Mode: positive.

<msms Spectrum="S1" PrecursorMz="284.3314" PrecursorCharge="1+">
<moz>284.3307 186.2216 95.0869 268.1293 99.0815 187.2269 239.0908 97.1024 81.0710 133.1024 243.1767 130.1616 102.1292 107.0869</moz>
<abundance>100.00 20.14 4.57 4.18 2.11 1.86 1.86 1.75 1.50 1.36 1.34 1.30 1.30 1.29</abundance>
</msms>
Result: Ion formula C19H42N+; adduct and structure open. Likely class: Organonitrogen compounds. Estimated probability 0.97. RT 6.1 min.
Annotated peaks: 97.1024 C7H13+; 102.1292 C6H16N+; 186.2216 C12H28N+ (C7H14 lost); 284.3307 precursor

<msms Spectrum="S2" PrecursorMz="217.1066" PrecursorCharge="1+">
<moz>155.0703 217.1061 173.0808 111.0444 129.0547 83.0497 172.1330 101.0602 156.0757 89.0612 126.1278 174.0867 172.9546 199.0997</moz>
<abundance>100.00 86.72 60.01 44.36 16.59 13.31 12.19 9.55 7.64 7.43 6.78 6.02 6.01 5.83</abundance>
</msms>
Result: Not annotated. RT 6.1 min.

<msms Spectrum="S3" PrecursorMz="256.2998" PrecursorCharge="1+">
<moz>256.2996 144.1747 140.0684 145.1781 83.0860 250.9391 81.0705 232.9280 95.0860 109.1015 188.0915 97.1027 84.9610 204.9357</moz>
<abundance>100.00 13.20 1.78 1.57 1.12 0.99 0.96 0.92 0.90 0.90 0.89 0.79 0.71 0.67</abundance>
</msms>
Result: Ion formula C17H38N+; adduct and structure open. Likely class: Organonitrogen compounds. Estimated probability 1.00. RT 6.1 min.
Annotated peaks: 83.0860 C6H11+; 97.1027 C7H13+; 144.1747 C9H22N+; 256.2996 precursor

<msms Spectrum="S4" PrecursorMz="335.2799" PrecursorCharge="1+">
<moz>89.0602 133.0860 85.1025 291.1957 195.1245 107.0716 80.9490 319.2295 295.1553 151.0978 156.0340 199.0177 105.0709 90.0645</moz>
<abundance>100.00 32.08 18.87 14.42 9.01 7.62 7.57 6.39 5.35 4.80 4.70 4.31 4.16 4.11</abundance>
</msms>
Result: Ion C18H39O5+, likely [M+H]+ of C18H38O5; structure open. Likely class: Organooxygen compounds. Estimated probability 0.96. RT 6.1 min.
Annotated peaks: 85.1025 C6H13+; 105.0709 C8H9+; 107.0716 C4H11O3+; 151.0978 C6H15O4+; 195.1245 C8H19O5+
Ranked candidates for C18H38O5 [M+H]+: 0.41 2-[2-[2-(2-decoxyethoxy)ethoxy]ethoxy]ethanol, CCCCCCCCCCOCCOCCOCCOCCO; 0.04 2-[2-[2-[2-(8-methylnonoxy)ethoxy]ethoxy]ethoxy]ethanol, CC(C)CCCCCCCOCCOCCOCCOCCO; 0.03 2-[2-[2-[2-(3-methylnonoxy)ethoxy]ethoxy]ethoxy]ethanol, CCCCCCC(C)CCOCCOCCOCCOCCO; 0.52 none of these

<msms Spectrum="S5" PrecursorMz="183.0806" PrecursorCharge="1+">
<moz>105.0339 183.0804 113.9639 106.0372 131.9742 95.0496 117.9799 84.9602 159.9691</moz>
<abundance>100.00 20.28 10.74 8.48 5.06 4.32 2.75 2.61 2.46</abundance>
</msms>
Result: Benzophenone, O=C(c1ccccc1)c1ccccc1; C13H10O, [M+H]+. No standard was run. Likely class: Benzene and substituted derivatives. Estimated probability 0.95. RT 6.3 min.
Annotated peaks: 95.0496 C6H7O+ (C7H4 lost); 105.0339 C7H5O+ benzoyl; 183.0804 precursor
Ranked candidates for C13H10O [M+H]+: 0.95 Benzophenone, O=C(c1ccccc1)c1ccccc1; 0.05 none of these

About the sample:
Sample origin: Homo sapiens
MS platform: Q Exactive
Preparation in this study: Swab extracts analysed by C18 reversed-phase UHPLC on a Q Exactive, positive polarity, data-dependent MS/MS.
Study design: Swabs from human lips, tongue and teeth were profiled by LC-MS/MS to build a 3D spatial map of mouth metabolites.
Method: C18 RP-UHPLC, Q Exactive, positive mode
Material: mouth swab
Data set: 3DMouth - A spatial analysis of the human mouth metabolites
Tags: Human, Swab, Mouth, Teeth
MassIVE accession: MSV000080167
